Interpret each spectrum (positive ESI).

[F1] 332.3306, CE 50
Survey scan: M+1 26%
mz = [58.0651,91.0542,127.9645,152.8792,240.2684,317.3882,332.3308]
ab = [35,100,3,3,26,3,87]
label = ["C3H8N+","C7H7+","","","C16H34N+ loss of C7H8","","precursor"]
Which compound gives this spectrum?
[M]+ of C23H42N: Benzyl-dimethyl-tetradecylammonium, CCCCCCCCCCCCCC[N+](C)(C)Cc1ccccc1, or an isomer much like it. Confidence 0.96. Eluted at 15.7 min.
Candidates for C23H42N [M]+, with the chance of each: Benzyl-dimethyl-tetradecylammonium, CCCCCCCCCCCCCC[N+](C)(C)Cc1ccccc1 96%; not listed 4%

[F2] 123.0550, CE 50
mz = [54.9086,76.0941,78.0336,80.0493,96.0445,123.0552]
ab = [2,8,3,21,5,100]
label = ["","","C5H4N+ loss of CH3NO","C5H6N+ loss of HNCO","C5H6NO+ loss of HCN","precursor"]
What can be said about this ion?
C6H7N2O+; most likely C6H6N2O as [M+H]+. No structure assigned. Confidence 0.92. Eluted at 15.7 min.
Candidates for C6H6N2O [M+H]+, with the chance of each: Nicotinamide, NC(=O)c1cccnc1 49%; Isonicotinamide, NC(=O)c1ccncc1 15%; not listed 36%

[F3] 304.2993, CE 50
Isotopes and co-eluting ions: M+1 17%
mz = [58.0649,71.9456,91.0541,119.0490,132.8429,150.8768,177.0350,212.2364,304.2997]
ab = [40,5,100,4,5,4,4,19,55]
label = ["C3H8N+","","C7H7+","","","","","C14H30N+ loss of C7H8","precursor"]
What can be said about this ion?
[M]+ of C21H38N: Benzododecinium, CCCCCCCCCCCC[N+](C)(C)Cc1ccccc1, or an isomer much like it. Likely class: Benzene and substituted derivatives. Confidence 0.96. Eluted at 15.7 min.
Candidates for C21H38N [M]+, with the chance of each: Benzododecinium, CCCCCCCCCCCC[N+](C)(C)Cc1ccccc1 96%; not listed 4%

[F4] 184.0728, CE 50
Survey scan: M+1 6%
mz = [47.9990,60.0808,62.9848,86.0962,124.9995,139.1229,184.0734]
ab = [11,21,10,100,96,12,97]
label = ["","C3H10N+ protonated trimethylamine","","C5H12N+ loss of H3PO4","C2H6O4P+ loss of C3H9N","","precursor"]
What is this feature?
C5H15NO4P, seen as [M]+; assigned to Phosphocholine, C[N+](C)(C)CCOP(=O)([O-])O. Confidence 0.94. Eluted at 15.7 min.
Candidates for C5H14NO4P [M]+, with the chance of each: Phosphocholine, C[N+](C)(C)CCOP(=O)([O-])O 94%; not listed 6%

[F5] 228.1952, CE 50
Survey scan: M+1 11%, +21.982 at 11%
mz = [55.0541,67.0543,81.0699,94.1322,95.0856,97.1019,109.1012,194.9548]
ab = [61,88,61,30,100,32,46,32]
label = ["C4H7+","C5H7+","C6H9+","","C7H11+","C7H13+","C8H13+",""]
Best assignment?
Ion formula C13H26NO2+; adduct and structure open. Confidence 1.00. Eluted at 15.7 min.

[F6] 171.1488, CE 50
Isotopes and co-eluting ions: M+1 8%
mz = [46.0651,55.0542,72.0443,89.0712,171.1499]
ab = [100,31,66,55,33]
label = ["C2H8N+","C4H7+","C3H6NO+ loss of C6H13N","C3H9N2O+ loss of C6H10","precursor"]
Identity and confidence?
C9H19N2O+; most likely C9H18N2O as [M+H]+. No structure assigned. Confidence 0.99. Eluted at 15.7 min.
Candidates for C9H18N2O [M+H]+, with the chance of each: 3-Cyclohexyl-1,1-dimethylurea, CN(C)C(=O)NC1CCCCC1 31%; not listed 69%

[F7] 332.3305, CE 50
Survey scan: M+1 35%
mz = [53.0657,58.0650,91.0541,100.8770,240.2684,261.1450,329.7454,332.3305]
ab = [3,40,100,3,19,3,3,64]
label = ["","C3H8N+","C7H7+","","C16H34N+ loss of C7H8","","","precursor"]
What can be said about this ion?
Ion formula C23H42N+; adduct and structure open. Likely class: Benzene and substituted derivatives. Confidence 1.00. Eluted at 15.8 min.

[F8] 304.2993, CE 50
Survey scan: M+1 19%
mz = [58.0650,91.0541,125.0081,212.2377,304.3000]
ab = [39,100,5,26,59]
label = ["C3H8N+","C7H7+","","C14H30N+ loss of C7H8","precursor"]
Identity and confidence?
[M]+ of C21H38N: Benzododecinium, CCCCCCCCCCCC[N+](C)(C)Cc1ccccc1, or an isomer much like it. Confidence 0.97. Eluted at 15.8 min.
Candidates for C21H38N [M]+, with the chance of each: Benzododecinium, CCCCCCCCCCCC[N+](C)(C)Cc1ccccc1 97%; not listed 3%

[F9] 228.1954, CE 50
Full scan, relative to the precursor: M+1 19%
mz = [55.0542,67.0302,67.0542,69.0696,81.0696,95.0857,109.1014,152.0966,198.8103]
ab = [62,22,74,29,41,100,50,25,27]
label = ["C4H7+","","C5H7+","C5H9+","C6H9+","C7H11+","C8H13+","",""]
Best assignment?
Ion formula C13H26NO2+; adduct and structure open. Confidence 1.00. Eluted at 15.8 min.

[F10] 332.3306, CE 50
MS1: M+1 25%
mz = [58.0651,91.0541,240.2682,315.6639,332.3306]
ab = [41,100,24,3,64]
label = ["C3H8N+","C7H7+","C16H34N+ loss of C7H8","","precursor"]
Annotation?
[M]+ of C23H42N: Benzyl-dimethyl-tetradecylammonium, CCCCCCCCCCCCCC[N+](C)(C)Cc1ccccc1, or an isomer much like it. Confidence 0.96. Eluted at 15.8 min.
Candidates for C23H42N [M]+, with the chance of each: Benzyl-dimethyl-tetradecylammonium, CCCCCCCCCCCCCC[N+](C)(C)Cc1ccccc1 96%; not listed 4%

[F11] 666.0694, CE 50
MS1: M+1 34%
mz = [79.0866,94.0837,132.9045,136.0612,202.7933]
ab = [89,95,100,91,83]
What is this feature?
No confident match or formula. Eluted at 15.8 min.

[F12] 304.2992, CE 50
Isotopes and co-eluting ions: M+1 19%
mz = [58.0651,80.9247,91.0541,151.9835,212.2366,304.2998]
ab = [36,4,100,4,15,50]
label = ["C3H8N+","","C7H7+","","C14H30N+ loss of C7H8","precursor"]
What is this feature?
Ion formula C21H38N+; adduct and structure open. Likely class: Benzene and substituted derivatives. Confidence 1.00. Eluted at 15.9 min.

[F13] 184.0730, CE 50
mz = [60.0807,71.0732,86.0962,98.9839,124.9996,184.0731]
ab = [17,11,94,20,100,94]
label = ["C3H10N+","","C5H12N+ loss of H3PO4","H4O4P+ loss of C5H11N","C2H6O4P+ loss of C3H9N","precursor"]
What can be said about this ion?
Ion formula C5H15NO4P+; adduct and structure open. Confidence 1.00. Eluted at 15.9 min.

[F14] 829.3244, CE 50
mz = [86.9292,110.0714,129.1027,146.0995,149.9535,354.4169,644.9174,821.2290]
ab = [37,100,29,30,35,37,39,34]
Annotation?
No annotation. Eluted at 15.9 min.

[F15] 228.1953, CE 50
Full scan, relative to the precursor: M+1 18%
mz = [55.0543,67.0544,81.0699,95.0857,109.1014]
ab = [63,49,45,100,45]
label = ["C4H7+","C5H7+","C6H9+","C7H11+","C8H13+"]
What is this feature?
Ion formula C13H26NO2+; adduct and structure open. Confidence 1.00. Eluted at 15.9 min.

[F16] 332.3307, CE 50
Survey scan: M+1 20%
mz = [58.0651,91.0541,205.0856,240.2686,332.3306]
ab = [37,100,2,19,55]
label = ["C3H8N+","C7H7+","","C16H34N+ loss of C7H8","precursor"]
Best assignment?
[M]+ of C23H42N: Benzyl-dimethyl-tetradecylammonium, CCCCCCCCCCCCCC[N+](C)(C)Cc1ccccc1, or an isomer much like it. Likely class: Benzene and substituted derivatives. Confidence 0.96. Eluted at 15.9 min.
Candidates for C23H42N [M]+, with the chance of each: Benzyl-dimethyl-tetradecylammonium, CCCCCCCCCCCCCC[N+](C)(C)Cc1ccccc1 96%; not listed 4%

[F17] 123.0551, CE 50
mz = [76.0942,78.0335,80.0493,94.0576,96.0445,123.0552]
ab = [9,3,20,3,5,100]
label = ["","C5H4N+ loss of CH3NO","C5H6N+ loss of HNCO","","C5H6NO+ loss of HCN","precursor"]
Best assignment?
C6H7N2O+; most likely C6H6N2O as [M+H]+. No structure assigned. Confidence 0.91. Eluted at 15.9 min.
Candidates for C6H6N2O [M+H]+, with the chance of each: Nicotinamide, NC(=O)c1cccnc1 49%; Isonicotinamide, NC(=O)c1ccncc1 14%; not listed 37%

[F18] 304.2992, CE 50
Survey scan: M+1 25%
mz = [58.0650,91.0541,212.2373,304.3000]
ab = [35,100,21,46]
label = ["C3H8N+","C7H7+","C14H30N+ loss of C7H8","precursor"]
Best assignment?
[M]+ of C21H38N: Benzododecinium, CCCCCCCCCCCC[N+](C)(C)Cc1ccccc1, or an isomer much like it. Confidence 0.97. Eluted at 16.0 min.
Candidates for C21H38N [M]+, with the chance of each: Benzododecinium, CCCCCCCCCCCC[N+](C)(C)Cc1ccccc1 97%; not listed 3%

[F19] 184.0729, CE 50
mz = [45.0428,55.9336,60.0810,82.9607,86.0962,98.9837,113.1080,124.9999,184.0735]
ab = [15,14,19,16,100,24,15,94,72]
label = ["","","C3H10N+ protonated trimethylamine","","C5H12N+ loss of H3PO4","H4O4P+ loss of C5H11N","","C2H6O4P+ loss of C3H9N","precursor"]
What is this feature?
C5H15NO4P, seen as [M]+; assigned to Phosphocholine, C[N+](C)(C)CCOP(=O)([O-])O. Confidence 0.95. Eluted at 16.0 min.
Candidates for C5H14NO4P [M]+, with the chance of each: Phosphocholine, C[N+](C)(C)CCOP(=O)([O-])O 95%; not listed 5%

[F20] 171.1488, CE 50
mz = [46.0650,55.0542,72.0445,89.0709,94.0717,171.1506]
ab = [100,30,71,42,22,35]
label = ["C2H8N+","C4H7+","C3H6NO+ loss of C6H13N","C3H9N2O+ loss of C6H10","","precursor"]
Identity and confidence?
C9H19N2O+; most likely C9H18N2O as [M+H]+. No structure assigned. Likely class: Organic carbonic acids and derivatives. Confidence 0.99. Eluted at 16.0 min.
Candidates for C9H18N2O [M+H]+, with the chance of each: 3-Cyclohexyl-1,1-dimethylurea, CN(C)C(=O)NC1CCCCC1 31%; not listed 69%

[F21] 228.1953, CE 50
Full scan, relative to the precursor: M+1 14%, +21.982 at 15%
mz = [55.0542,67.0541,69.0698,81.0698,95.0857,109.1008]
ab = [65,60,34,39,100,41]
label = ["C4H7+","C5H7+","C5H9+","C6H9+","C7H11+","C8H13+"]
What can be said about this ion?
Ion formula C13H26NO2+; adduct and structure open. Confidence 1.00. Eluted at 16.0 min.

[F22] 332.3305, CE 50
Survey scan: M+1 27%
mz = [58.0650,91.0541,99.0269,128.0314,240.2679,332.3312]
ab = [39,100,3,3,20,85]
label = ["C3H8N+","C7H7+","","","C16H34N+ loss of C7H8","precursor"]
Identity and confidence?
Ion formula C23H42N+; adduct and structure open. Confidence 1.00. Eluted at 16.0 min.

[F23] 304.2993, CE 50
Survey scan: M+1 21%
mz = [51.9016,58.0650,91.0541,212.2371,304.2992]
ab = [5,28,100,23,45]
label = ["","C3H8N+","C7H7+","C14H30N+ loss of C7H8","precursor"]
Annotation?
[M]+ of C21H38N: Benzododecinium, CCCCCCCCCCCC[N+](C)(C)Cc1ccccc1, or an isomer much like it. Confidence 0.97. Eluted at 16.0 min.
Candidates for C21H38N [M]+, with the chance of each: Benzododecinium, CCCCCCCCCCCC[N+](C)(C)Cc1ccccc1 97%; not listed 3%

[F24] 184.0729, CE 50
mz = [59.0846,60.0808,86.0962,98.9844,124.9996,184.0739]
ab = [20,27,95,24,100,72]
label = ["C4H11+","C3H10N+ protonated trimethylamine","C5H12N+ loss of H3PO4","H4O4P+ loss of C5H11N","C2H6O4P+ loss of C3H9N","precursor"]
Annotation?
C5H15NO4P, seen as [M]+; assigned to Phosphocholine, C[N+](C)(C)CCOP(=O)([O-])O. Confidence 0.96. Eluted at 16.0 min.
Candidates for C5H14NO4P [M]+, with the chance of each: Phosphocholine, C[N+](C)(C)CCOP(=O)([O-])O 96%; not listed 4%

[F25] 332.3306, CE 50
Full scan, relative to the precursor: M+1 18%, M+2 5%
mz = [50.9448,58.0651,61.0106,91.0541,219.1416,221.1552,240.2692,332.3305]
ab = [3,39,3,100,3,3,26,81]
label = ["","C3H8N+","","C7H7+","","","C16H34N+ loss of C7H8","precursor"]
What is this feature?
[M]+ of C23H42N: Benzyl-dimethyl-tetradecylammonium, CCCCCCCCCCCCCC[N+](C)(C)Cc1ccccc1, or an isomer much like it. Likely class: Benzene and substituted derivatives. Confidence 0.96. Eluted at 16.1 min.
Candidates for C23H42N [M]+, with the chance of each: Benzyl-dimethyl-tetradecylammonium, CCCCCCCCCCCCCC[N+](C)(C)Cc1ccccc1 96%; not listed 4%

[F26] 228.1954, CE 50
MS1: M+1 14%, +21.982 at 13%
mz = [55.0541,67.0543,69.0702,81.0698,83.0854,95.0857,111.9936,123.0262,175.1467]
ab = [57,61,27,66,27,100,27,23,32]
label = ["C4H7+","C5H7+","C5H9+","C6H9+","C6H11+","C7H11+","","",""]
Which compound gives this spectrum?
Ion formula C13H26NO2+; adduct and structure open. Confidence 1.00. Eluted at 16.1 min.

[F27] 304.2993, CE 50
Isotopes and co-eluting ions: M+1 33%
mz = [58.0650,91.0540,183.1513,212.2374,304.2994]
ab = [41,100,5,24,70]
label = ["C3H8N+","C7H7+","","C14H30N+ loss of C7H8","precursor"]
Which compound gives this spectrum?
[M]+ of C21H38N: Benzododecinium, CCCCCCCCCCCC[N+](C)(C)Cc1ccccc1, or an isomer much like it. Likely class: Benzene and substituted derivatives. Confidence 0.97. Eluted at 16.1 min.
Candidates for C21H38N [M]+, with the chance of each: Benzododecinium, CCCCCCCCCCCC[N+](C)(C)Cc1ccccc1 97%; not listed 3%

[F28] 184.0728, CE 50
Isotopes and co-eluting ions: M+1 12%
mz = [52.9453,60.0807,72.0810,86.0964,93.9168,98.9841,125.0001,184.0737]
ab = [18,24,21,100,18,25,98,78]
label = ["","C3H10N+ protonated trimethylamine","C4H10N+","C5H12N+ loss of H3PO4","","H4O4P+ loss of C5H11N","C2H6O4P+ loss of C3H9N","precursor"]
What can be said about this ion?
C5H15NO4P, seen as [M]+; assigned to Phosphocholine, C[N+](C)(C)CCOP(=O)([O-])O. Confidence 0.95. Eluted at 16.1 min.
Candidates for C5H14NO4P [M]+, with the chance of each: Phosphocholine, C[N+](C)(C)CCOP(=O)([O-])O 95%; not listed 5%

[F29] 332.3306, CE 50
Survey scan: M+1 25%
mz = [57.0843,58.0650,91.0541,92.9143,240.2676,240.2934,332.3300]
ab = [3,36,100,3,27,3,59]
label = ["","C3H8N+","C7H7+","","C16H34N+ loss of C7H8","","precursor"]
Which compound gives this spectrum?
Ion formula C23H42N+; adduct and structure open. Likely class: Benzene and substituted derivatives. Confidence 1.00. Eluted at 16.2 min.

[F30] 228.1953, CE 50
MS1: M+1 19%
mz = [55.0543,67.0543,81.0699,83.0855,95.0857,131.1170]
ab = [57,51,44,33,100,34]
label = ["C4H7+","C5H7+","C6H9+","C6H11+","C7H11+",""]
Best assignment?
Ion formula C13H26NO2+; adduct and structure open. Confidence 1.00. Eluted at 16.2 min.

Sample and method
Instrument: Thermo Orbitrap Exploris 240
Run type: pooled QC
Run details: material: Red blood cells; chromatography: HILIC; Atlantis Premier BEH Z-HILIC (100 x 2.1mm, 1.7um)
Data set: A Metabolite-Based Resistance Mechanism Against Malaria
